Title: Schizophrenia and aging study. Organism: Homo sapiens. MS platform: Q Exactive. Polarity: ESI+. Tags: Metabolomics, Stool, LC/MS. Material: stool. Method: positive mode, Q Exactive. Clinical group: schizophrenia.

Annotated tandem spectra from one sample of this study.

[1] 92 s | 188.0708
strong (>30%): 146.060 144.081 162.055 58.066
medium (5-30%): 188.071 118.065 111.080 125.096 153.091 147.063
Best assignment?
Composition C11H10NO2+; not identified further. (p = 1.00).
Annotated peaks: 118.065 = C8H8N+ (C3H2O2 lost); 144.081 = C10H10N+ (CO2 lost); 146.060 = C9H8NO+ (C2H2O lost); 162.055 = C9H8NO2+ (C2H2 lost); 188.071 = C11H10NO2+ (precursor)

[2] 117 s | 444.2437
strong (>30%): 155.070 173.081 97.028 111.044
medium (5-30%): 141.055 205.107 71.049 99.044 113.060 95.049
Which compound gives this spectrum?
Ion C18H38NO11+, likely [M+NH4]+ of C18H34O11; structure open. Likely class: Organooxygen compounds. (p = 0.95).
Candidates for C18H34O11 [M+NH4]+, with the chance of each: COCC1OC(OC2C(COC)OC(O)C(OC)C2OC)C(OC)C(OC)C1O: 27%; COCC1OC(OC2C(CO)OC(O)C(OC)C2OC)C(OC)C(OC)C1OC: 6%; other: 67%
Annotated peaks: 71.049 = C4H7O+; 95.049 = C6H7O+; 97.028 = C5H5O2+; 99.044 = C5H7O2+; 111.044 = C6H7O2+; 113.060 = C6H9O2+; 141.055 = C7H9O3+; 155.070 = C8H11O3+; 173.081 = C8H13O4+; 205.107 = C9H17O5+

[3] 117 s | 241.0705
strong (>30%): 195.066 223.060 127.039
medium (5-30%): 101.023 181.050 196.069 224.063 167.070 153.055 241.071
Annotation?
Ion C11H13O6+, likely [M+H]+ of C11H12O6; structure open. (p = 0.97).
Annotated peaks: 101.023 = C4H5O3+ (C7H8O3 lost); 127.039 = C6H7O3+ (C5H6O3 lost); 153.055 = C8H9O3+ (C3H4O3 lost); 167.070 = C9H11O3+ (C2H2O3 lost); 181.050 = C9H9O4+ (C2H4O2 lost); 195.066 = C10H11O4+ (CH2O2 lost); 223.060 = C11H11O5+ (H2O lost); 241.071 = C11H13O6+ (precursor)

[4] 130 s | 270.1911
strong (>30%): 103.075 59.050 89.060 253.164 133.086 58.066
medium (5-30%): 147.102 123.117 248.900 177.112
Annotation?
Composition C11H28NO6+; not identified further. (p = 1.00).
Annotated peaks: 59.050 = C3H7O+; 89.060 = C4H9O2+ (C7H19NO4 lost); 103.075 = C5H11O2+ (C6H17NO4 lost); 123.117 = C9H15+ (C2H13NO6 lost); 133.086 = C6H13O3+ (C5H15NO3 lost); 147.102 = C7H15O3+ (C4H13NO3 lost); 177.112 = C8H17O4+ (C3H11NO2 lost); 253.164 = C11H25O6+ (NH3 lost)

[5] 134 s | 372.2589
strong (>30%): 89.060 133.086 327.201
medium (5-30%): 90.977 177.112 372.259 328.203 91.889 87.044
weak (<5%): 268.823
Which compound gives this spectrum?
Ion C16H38NO8+, likely [M+NH4]+ of C16H34O8; structure open. Likely class: Organooxygen compounds. (p = 0.92).
Candidates for C16H34O8 [M+NH4]+, with the chance of each: CCOCCOCCOCCOCCOCCOCCOCCO: 20%; other: 80%
Annotated peaks: 87.044 = C4H7O2+; 89.060 = C4H9O2+; 133.086 = C6H13O3+; 177.112 = C8H17O4+ (C8H21NO4 lost); 327.201 = C14H31O8+ (C2H7N lost); 372.259 = C16H38NO8+ (precursor)

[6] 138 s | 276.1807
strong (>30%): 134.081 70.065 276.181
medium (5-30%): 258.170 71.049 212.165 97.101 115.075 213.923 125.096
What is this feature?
Ion C13H26NO5+, likely [M+H]+ of C13H25NO5; structure open. (p = 0.96).
Annotated peaks: 70.065 = C4H8N+; 71.049 = C4H7O+; 97.101 = C7H13+ (C6H13NO5 lost); 115.075 = C6H11O2+ (C7H15NO3 lost); 125.096 = C8H13O+ (C5H13NO4 lost); 134.081 = C5H12NO3+ (C8H14O2 lost); 212.165 = C12H22NO2+ (CH2O2 + H2O lost); 258.170 = C13H24NO4+ (H2O lost); 276.181 = C13H26NO5+ (precursor)

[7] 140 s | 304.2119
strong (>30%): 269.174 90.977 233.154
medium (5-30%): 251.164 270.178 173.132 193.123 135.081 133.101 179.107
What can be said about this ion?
Ion C15H30NO5+, likely [M+NH4]+ of C15H26O5; structure open. (p = 0.94).
Annotated peaks: 133.101 = C10H13+ (C5H17NO5 lost); 135.081 = C9H11O+ (C6H19NO4 lost); 173.132 = C13H17+ (C2H13NO5 lost); 193.123 = C12H17O2+ (C3H13NO3 lost); 233.154 = C15H21O2+ (H9NO3 lost); 251.164 = C15H23O3+ (2 H2O + NH3 lost); 269.174 = C15H25O4+ (H2O + NH3 lost)

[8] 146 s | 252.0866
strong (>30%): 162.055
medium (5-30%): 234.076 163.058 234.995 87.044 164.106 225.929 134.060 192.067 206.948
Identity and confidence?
Composition C12H14NO5+; not identified further. (p = 0.90).
Annotated peaks: 87.044 = C4H7O2+ (C8H7NO3 lost); 134.060 = C8H8NO+ (C4H6O4 lost); 162.055 = C9H8NO2+ (C3H6O3 lost); 192.067 = C10H10NO3+ (C2H4O2 lost); 234.076 = C12H12NO4+ (H2O lost)

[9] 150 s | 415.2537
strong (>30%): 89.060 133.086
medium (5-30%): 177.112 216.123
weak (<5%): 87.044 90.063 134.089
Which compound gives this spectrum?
[M+H]+ of C18H38O10. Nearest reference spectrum Nonaethylene glycol, OCCOCCOCCOCCOCCOCCOCCOCCOCCO; the fit is partial, so an isomer is as likely.
Annotated peaks: 87.044 = C4H7O2+; 89.060 = C4H9O2+; 133.086 = C6H13O3+; 177.112 = C8H17O4+

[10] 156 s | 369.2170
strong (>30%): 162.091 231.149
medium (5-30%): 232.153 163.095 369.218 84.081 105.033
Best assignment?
Ion C22H29N2O3+, likely [M+H]+ of C22H28N2O3; structure open. (p = 0.97).
Annotated peaks: 84.081 = C5H10N+; 105.033 = C7H5O+; 162.091 = C10H12NO+; 231.149 = C14H19N2O+ (C8H10O2 lost); 369.218 = C22H29N2O3+ (precursor)

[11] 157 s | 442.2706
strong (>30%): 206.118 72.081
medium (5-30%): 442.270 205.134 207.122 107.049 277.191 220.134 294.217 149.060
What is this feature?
Ion C25H36N3O4+, likely [M+H]+ of C25H35N3O4; structure open. Likely class: Phenols. (p = 0.94).
Candidates for C25H35N3O4 [M+H]+, with the chance of each: NCCCCN(CCCNC(=O)CCc1ccc(O)cc1)C(=O)CCc1ccc(O)cc1 (in silico): 17%; O=C(CCc1ccc(O)cc1)NCCCCNCCCNC(=O)CCc1ccc(O)cc1 (in silico): 3%; other: 80%
Annotated peaks: 72.081 = C4H10N+; 107.049 = C7H7O+; 149.060 = C9H9O2+; 205.134 = C12H17N2O+; 206.118 = C12H16NO2+; 220.134 = C13H18NO2+; 277.191 = C16H25N2O2+ (C9H11NO2 lost); 294.217 = C16H28N3O2+ (C9H8O2 lost); 442.270 = C25H36N3O4+ (precursor)

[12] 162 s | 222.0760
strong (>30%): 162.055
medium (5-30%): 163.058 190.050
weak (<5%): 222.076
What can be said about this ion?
Ion C11H12NO4+, likely [M+H]+ of C11H11NO4; structure open. (p = 0.96).
Candidates for C11H11NO4 [M+H]+, with the chance of each: Methyl 5-hydroxyoxindole-3-acetate, COC(=O)CC1C(=O)Nc2ccc(O)cc21: 12%; other: 88%
Annotated peaks: 162.055 = C9H8NO2+ (C2H4O2 lost); 190.050 = C10H8NO3+ (CH4O lost); 222.076 = C11H12NO4+ (precursor)

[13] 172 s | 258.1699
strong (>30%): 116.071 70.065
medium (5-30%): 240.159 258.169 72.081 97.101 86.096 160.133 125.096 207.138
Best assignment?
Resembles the [M+H]+ spectrum of 3-hydroxynonanoyl proline (CCCCCCC(O)CC(=O)N1CCCC1C(=O)O, m/z 272.1856); the precursor differs by -CH2. 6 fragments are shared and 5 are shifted. That gives C13H23NO4 ([M+H]+). The formula is firmer than the structure.
Annotated peaks: 70.065 = C4H8N+ (C9H16O4 lost); 97.101 = C7H13+ (C6H11NO4 lost); 116.071 = C5H10NO2+ (C8H14O2 lost); 125.096 = C8H13O+ (C5H11NO3 lost); 240.159 = C13H22NO3+ (H2O lost); 258.169 = C13H24NO4+ (precursor)

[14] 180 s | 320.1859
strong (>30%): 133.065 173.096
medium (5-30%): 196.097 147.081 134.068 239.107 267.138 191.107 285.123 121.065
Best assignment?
Ion C18H26NO4+, likely [M+NH4]+ of C18H22O4; structure open. (p = 0.96).
Candidates for C18H22O4 [M+NH4]+, with the chance of each: Enterodiol, OCC(Cc1cccc(O)c1)C(CO)Cc1cccc(O)c1: 23%; other: 77%
Annotated peaks: 121.065 = C8H9O+ (C10H17NO3 lost); 133.065 = C9H9O+ (C9H17NO3 lost); 147.081 = C10H11O+ (C8H15NO3 lost); 173.096 = C12H13O+ (C6H13NO3 lost); 191.107 = C12H15O2+ (C6H11NO2 lost); 196.097 = C10H14NO3+ (C8H12O lost); 239.107 = C16H15O2+ (C2H11NO2 lost); 267.138 = C18H19O2+ (2 H2O + NH3 lost)

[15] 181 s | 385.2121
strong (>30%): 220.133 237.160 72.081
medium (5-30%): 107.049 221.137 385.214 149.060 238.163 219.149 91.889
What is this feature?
Composition C22H29N2O4+; not identified further. (p = 0.98).
Annotated peaks: 72.081 = C4H10N+; 107.049 = C7H7O+; 149.060 = C9H9O2+; 219.149 = C13H19N2O+ (C9H10O3 lost); 220.133 = C13H18NO2+ (C9H11NO2 lost); 237.160 = C13H21N2O2+ (C9H8O2 lost); 385.214 = C22H29N2O4+ (precursor)

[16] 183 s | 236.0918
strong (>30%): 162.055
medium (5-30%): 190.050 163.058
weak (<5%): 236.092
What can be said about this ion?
Ion C12H14NO4+, likely [M+H]+ of C12H13NO4; structure open. (p = 0.93).
Candidates for C12H13NO4 [M+H]+, with the chance of each: CCOC(=O)CC1C(=O)Nc2ccc(O)cc21 (in silico): 11%; other: 89%
Annotated peaks: 162.055 = C9H8NO2+ (C3H6O2 lost); 190.050 = C10H8NO3+ (C2H6O lost); 236.092 = C12H14NO4+ (precursor)

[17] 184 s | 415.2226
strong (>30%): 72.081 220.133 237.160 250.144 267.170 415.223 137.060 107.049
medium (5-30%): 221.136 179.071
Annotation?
Ion C23H31N2O5+, likely [M+H]+ of C23H30N2O5; structure open. Likely class: Phenols. (p = 0.99).
Candidates for C23H30N2O5 [M+H]+, with the chance of each: COc1cc(CCC(=O)NCCCCNC(=O)CCc2ccc(O)cc2)ccc1O (in silico): 21%; other: 79%
Annotated peaks: 72.081 = C4H10N+; 107.049 = C7H7O+; 137.060 = C8H9O2+; 179.071 = C10H11O3+; 220.133 = C13H18NO2+ (C10H13NO3 lost); 237.160 = C13H21N2O2+ (C10H10O3 lost); 250.144 = C14H20NO3+ (C9H11NO2 lost); 267.170 = C14H23N2O3+ (C9H8O2 lost); 415.223 = C23H31N2O5+ (precursor)

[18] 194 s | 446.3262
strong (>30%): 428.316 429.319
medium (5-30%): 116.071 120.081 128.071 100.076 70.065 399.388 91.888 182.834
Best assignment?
Composition C27H44NO4+; not identified further. (p = 1.00).
Annotated peaks: 70.065 = C4H8N+; 100.076 = C5H10NO+; 116.071 = C5H10NO2+; 120.081 = C8H10N+; 128.071 = C6H10NO2+; 428.316 = C27H42NO3+ (H2O lost)

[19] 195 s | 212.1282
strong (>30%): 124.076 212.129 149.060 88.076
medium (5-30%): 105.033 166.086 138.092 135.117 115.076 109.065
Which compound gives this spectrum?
Composition C11H18NO3+; not identified further. (p = 1.00).
Annotated peaks: 88.076 = C4H10NO+ (C7H8O2 lost); 105.033 = C7H5O+ (C4H13NO2 lost); 109.065 = C7H9O+ (C4H9NO2 lost); 115.076 = C6H11O2+ (C5H7NO lost); 124.076 = C7H10NO+ (C4H8O2 lost); 135.117 = C10H15+ (CH3NO3 lost); 138.092 = C8H12NO+ (C3H6O2 lost); 149.060 = C9H9O2+ (C2H9NO lost); 166.086 = C9H12NO2+ (C2H6O lost); 212.129 = C11H18NO3+ (precursor)

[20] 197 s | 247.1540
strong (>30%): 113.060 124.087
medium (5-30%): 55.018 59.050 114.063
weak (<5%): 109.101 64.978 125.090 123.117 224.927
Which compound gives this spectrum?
Composition C12H23O5+; not identified further. Another ion of the same compound would help confirm this. (p = 0.92).
Annotated peaks: 55.018 = C3H3O+ (C9H20O4 lost); 59.050 = C3H7O+ (C9H16O4 lost); 109.101 = C8H13+ (C4H10O5 lost); 113.060 = C6H9O2+ (C6H14O3 lost); 123.117 = C9H15+ (C3H8O5 lost)

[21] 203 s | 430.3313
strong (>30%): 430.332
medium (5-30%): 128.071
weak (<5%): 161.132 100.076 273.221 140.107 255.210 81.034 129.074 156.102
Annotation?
Ion C27H44NO3+, likely [M+H]+ of C27H43NO3; structure open. (p = 0.92).
Annotated peaks: 81.034 = C5H5O+; 100.076 = C5H10NO+; 128.071 = C6H10NO2+; 140.107 = C8H14NO+; 156.102 = C8H14NO2+; 161.132 = C12H17+; 255.210 = C19H27+ (C8H17NO3 lost); 273.221 = C19H29O+ (C8H15NO2 lost); 430.332 = C27H44NO3+ (precursor)

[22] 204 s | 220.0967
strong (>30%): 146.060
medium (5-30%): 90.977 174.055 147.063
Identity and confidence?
Composition C12H14NO3+; not identified further. (p = 0.99).
Annotated peaks: 146.060 = C9H8NO+ (C3H6O2 lost); 174.055 = C10H8NO2+ (C2H6O lost)

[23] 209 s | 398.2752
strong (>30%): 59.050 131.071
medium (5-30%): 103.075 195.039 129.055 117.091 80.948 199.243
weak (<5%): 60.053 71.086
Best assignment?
Ion C18H40NO8+, likely [M+NH4]+ of C18H36O8; structure open. Likely class: Organooxygen compounds. (p = 0.97).
Candidates for C18H36O8 [M+NH4]+, with the chance of each: CC(O)COC(C)COC(C)COC(C)COC(C)COC(C)C(=O)O (in silico): 20%; CC(O)COC(C)COC(C)COC(C)C(=O)OC(C)COC(C)CO: 3%; other: 77%
Annotated peaks: 59.050 = C3H7O+; 71.086 = C5H11+; 103.075 = C5H11O2+; 117.091 = C6H13O2+; 129.055 = C6H9O3+; 131.071 = C6H11O3+; 199.243 = C14H31+ (C4H9NO8 lost)

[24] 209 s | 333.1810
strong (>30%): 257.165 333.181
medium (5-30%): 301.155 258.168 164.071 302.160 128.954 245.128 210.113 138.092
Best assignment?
Ion C18H25N2O4+, likely [M+H]+ of C18H24N2O4; structure open. (p = 0.93).
Annotated peaks: 138.092 = C8H12NO+ (C10H13NO3 lost); 164.071 = C9H10NO2+ (C9H15NO2 lost); 210.113 = C11H16NO3+ (C7H9NO lost); 245.128 = C14H17N2O2+ (C4H8O2 lost); 257.165 = C16H21N2O+ (C2H4O3 lost); 301.155 = C17H21N2O3+ (CH4O lost); 333.181 = C18H25N2O4+ (precursor)

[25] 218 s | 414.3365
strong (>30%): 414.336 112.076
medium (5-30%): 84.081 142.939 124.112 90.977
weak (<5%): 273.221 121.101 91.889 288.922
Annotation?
Composition C27H44NO2+; not identified further. Likely class: Steroids and steroid derivatives. (p = 0.96).
Candidates for C27H43NO2 [M+H]+, with the chance of each: CC(CN1CCCC(=O)C1)C1CCC2C3CC=C4CC(O)CCC4(C)C3CCC12C: 10%; CC(C)CCCC(C)C1CCC2C3CC(=O)C4=CC(=NO)CCC4(C)C3CCC12C: 9%; CC(C)CCC1OC2CC3C4CCC5=CC(=O)CC(N)C5(C)C4CCC3(C)C2C1C: 6%; CC(CN1CCC(=O)CC1)C1CCC2C3CC=C4CC(O)CCC4(C)C3CCC12C: 5%; CC1CN=C(C(C)C2CCC3C4CCC5CC(O)CCC5(C)C4CCC23C)CC1=O: 4%; other: 66%
Annotated peaks: 84.081 = C5H10N+; 112.076 = C6H10NO+; 121.101 = C9H13+; 124.112 = C8H14N+; 273.221 = C19H29O+ (C8H15NO lost); 414.336 = C27H44NO2+ (precursor)

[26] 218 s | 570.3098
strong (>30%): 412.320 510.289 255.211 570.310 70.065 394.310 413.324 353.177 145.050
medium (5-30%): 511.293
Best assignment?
Ion C29H48NO8S+, likely [M+H]+ of C29H47NO8S; structure open. (p = 0.90).
Annotated peaks: 70.065 = C4H8N+; 145.050 = C6H9O4+; 255.211 = C19H27+; 394.310 = C27H40NO+ (C2H8O7S lost); 412.320 = C27H42NO2+ (C2H6O6S lost); 510.289 = C27H44NO6S+ (C2H4O2 lost); 570.310 = C29H48NO8S+ (precursor)

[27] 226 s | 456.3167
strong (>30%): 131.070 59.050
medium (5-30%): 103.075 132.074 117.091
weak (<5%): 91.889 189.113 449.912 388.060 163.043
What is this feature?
Ion C21H46NO9+, likely [M+NH4]+ of C21H42O9; structure open. Likely class: Organooxygen compounds. (p = 0.98).
Candidates for C21H42O9 [M+NH4]+, with the chance of each: CC(O)COC(C)COC(C)COC(C)COC(C)COC(C)COC(C)C(=O)O (in silico): 15%; CC(O)COC(C)COC(C)COC(C)COC(C)COC(C)COCCC(=O)O: 5%; other: 80%
Annotated peaks: 59.050 = C3H7O+; 103.075 = C5H11O2+; 117.091 = C6H13O2+; 131.070 = C6H11O3+; 189.113 = C9H17O4+

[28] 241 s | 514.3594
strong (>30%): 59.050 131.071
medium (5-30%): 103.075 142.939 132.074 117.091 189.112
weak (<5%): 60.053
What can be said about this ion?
Ion C24H52NO10+, likely [M+NH4]+ of C24H48O10; structure open. (p = 0.97).
Candidates for C24H48O10 [M+NH4]+, with the chance of each: CC(O)COC(C)COC(C)COC(C)COC(C)COC(C)COC(C)COC(C)C(=O)O (in silico): 16%; CC(O)COC(C)COC(C)COC(C)C(=O)OC(C)COC(C)COC(C)COC(C)CO: 8%; CC(O)COC(C)COC(C)COC(C)COC(C)COC(C)COC(C)COCCC(=O)O: 4%; other: 72%
Annotated peaks: 59.050 = C3H7O+; 103.075 = C5H11O2+; 117.091 = C6H13O2+; 131.071 = C6H11O3+; 189.112 = C9H17O4+

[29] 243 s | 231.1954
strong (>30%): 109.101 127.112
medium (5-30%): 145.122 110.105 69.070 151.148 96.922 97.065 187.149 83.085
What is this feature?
Ion C13H27O3+, likely [M+H]+ of C13H26O3; structure open. (p = 0.97).
Annotated peaks: 69.070 = C5H9+ (C8H18O3 lost); 83.085 = C6H11+ (C7H16O3 lost); 97.065 = C6H9O+ (C7H18O2 lost); 109.101 = C8H13+ (C5H14O3 lost); 127.112 = C8H15O+ (C5H12O2 lost); 145.122 = C8H17O2+ (C5H10O lost); 151.148 = C11H19+ (C2H8O3 lost)

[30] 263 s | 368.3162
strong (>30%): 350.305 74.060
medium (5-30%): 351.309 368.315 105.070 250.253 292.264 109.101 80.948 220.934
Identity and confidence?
Ion C22H42NO3+, likely [M+H]+ of C22H41NO3; structure open. (p = 0.70).
Annotated peaks: 74.060 = C3H8NO+; 105.070 = C8H9+; 109.101 = C8H13+; 250.253 = C17H32N+ (C5H10O3 lost); 292.264 = C19H34NO+ (C3H8O2 lost); 350.305 = C22H40NO2+ (H2O lost); 368.315 = C22H42NO3+ (precursor)

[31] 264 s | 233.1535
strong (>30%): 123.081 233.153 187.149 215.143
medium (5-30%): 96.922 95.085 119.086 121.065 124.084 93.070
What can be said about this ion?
Composition C15H21O2+; not identified further. (p = 1.00).
Annotated peaks: 93.070 = C7H9+ (C8H12O2 lost); 95.085 = C7H11+ (C8H10O2 lost); 119.086 = C9H11+ (C6H10O2 lost); 121.065 = C8H9O+ (C7H12O lost); 123.081 = C8H11O+ (C7H10O lost); 187.149 = C14H19+ (CH2O2 lost); 215.143 = C15H19O+ (H2O lost); 233.153 = C15H21O2+ (precursor)

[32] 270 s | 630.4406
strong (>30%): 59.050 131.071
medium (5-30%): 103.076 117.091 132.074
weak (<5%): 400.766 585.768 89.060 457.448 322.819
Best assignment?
Ion C30H64NO12+, likely [M+NH4]+ of C30H60O12; structure open. (p = 0.93).
Candidates for C30H60O12 [M+NH4]+, with the chance of each: CC(O)COC(C)COC(C)COC(C)COC(C)COC(C)COC(C)COC(C)COC(C)COC(C)C(=O)O (in silico): 11%; CC(O)COC(C)COC(C)COC(C)COC(C)COC(C)COC(C)COC(C)COC(C)COCCC(=O)O: 4%; other: 85%
Annotated peaks: 59.050 = C3H7O+; 89.060 = C4H9O2+; 103.076 = C5H11O2+; 117.091 = C6H13O2+; 131.071 = C6H11O3+

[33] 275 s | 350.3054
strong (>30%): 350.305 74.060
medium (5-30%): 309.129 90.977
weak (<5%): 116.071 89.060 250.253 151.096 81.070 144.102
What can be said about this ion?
Composition C22H40NO2+; not identified further. (p = 0.99).
Annotated peaks: 74.060 = C3H8NO+; 81.070 = C6H9+; 116.071 = C5H10NO2+; 144.102 = C7H14NO2+; 250.253 = C17H32N+ (C5H8O2 lost); 350.305 = C22H40NO2+ (precursor)

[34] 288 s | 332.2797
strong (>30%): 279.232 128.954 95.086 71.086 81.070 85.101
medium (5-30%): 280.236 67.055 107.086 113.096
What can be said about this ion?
Composition C18H38NO4+; not identified further. (p = 1.00).
Annotated peaks: 67.055 = C5H7+; 71.086 = C5H11+; 81.070 = C6H9+; 85.101 = C6H13+; 95.086 = C7H11+; 107.086 = C8H11+; 113.096 = C7H13O+; 279.232 = C18H31O2+ (2 H2O + NH3 lost)

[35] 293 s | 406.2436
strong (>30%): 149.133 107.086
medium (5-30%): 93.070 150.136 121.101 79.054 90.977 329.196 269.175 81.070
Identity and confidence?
Ion C19H36NO8+, likely [M+NH4]+ of C19H32O8; structure open. Likely class: Carboxylic acids and derivatives. (p = 0.95).
Annotated peaks: 79.054 = C6H7+; 81.070 = C6H9+; 93.070 = C7H9+; 107.086 = C8H11+; 121.101 = C9H13+; 149.133 = C11H17+; 269.175 = C15H25O4+ (C4H11NO4 lost); 329.196 = C17H29O6+ (C2H7NO2 lost)

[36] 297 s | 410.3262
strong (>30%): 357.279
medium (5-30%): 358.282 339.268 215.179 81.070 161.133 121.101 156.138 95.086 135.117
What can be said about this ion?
Composition C24H44NO4+; not identified further. Likely class: Steroids and steroid derivatives. (p = 1.00).
Annotated peaks: 81.070 = C6H9+; 95.086 = C7H11+; 121.101 = C9H13+; 135.117 = C10H15+; 156.138 = C9H18NO+; 161.133 = C12H17+; 215.179 = C16H23+ (C8H21NO4 lost); 339.268 = C24H35O+ (H9NO3 lost); 357.279 = C24H37O2+ (2 H2O + NH3 lost)

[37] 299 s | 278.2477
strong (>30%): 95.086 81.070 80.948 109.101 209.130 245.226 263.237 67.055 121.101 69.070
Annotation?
Composition C18H32NO+; not identified further. (p = 0.96).
Annotated peaks: 67.055 = C5H7+; 69.070 = C5H9+; 81.070 = C6H9+ (C12H23NO lost); 95.086 = C7H11+ (C11H21NO lost); 109.101 = C8H13+ (C10H19NO lost); 121.101 = C9H13+ (C9H19NO lost)

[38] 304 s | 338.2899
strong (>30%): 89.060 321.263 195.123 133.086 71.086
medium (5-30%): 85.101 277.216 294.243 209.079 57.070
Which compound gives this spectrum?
Ion C17H40NO5+, likely [M+NH4]+ of C17H36O5; structure open. Likely class: Organooxygen compounds. (p = 0.97).
Candidates for C17H36O5 [M+NH4]+, with the chance of each: 2-[2-[2-(2-nonoxyethoxy)ethoxy]ethoxy]ethanol, CCCCCCCCCOCCOCCOCCOCCO: 29%; 2-[2-[2-[2-(7-methyloctoxy)ethoxy]ethoxy]ethoxy]ethanol, CC(C)CCCCCCOCCOCCOCCOCCO: 18%; 2-[2-[2-[2-(6-methyloctoxy)ethoxy]ethoxy]ethoxy]ethanol, CCC(C)CCCCCOCCOCCOCCOCCO: 9%; other: 44%
Annotated peaks: 57.070 = C4H9+; 71.086 = C5H11+; 85.101 = C6H13+; 195.123 = C8H19O5+ (C9H21N lost); 321.263 = C17H37O5+ (NH3 lost)
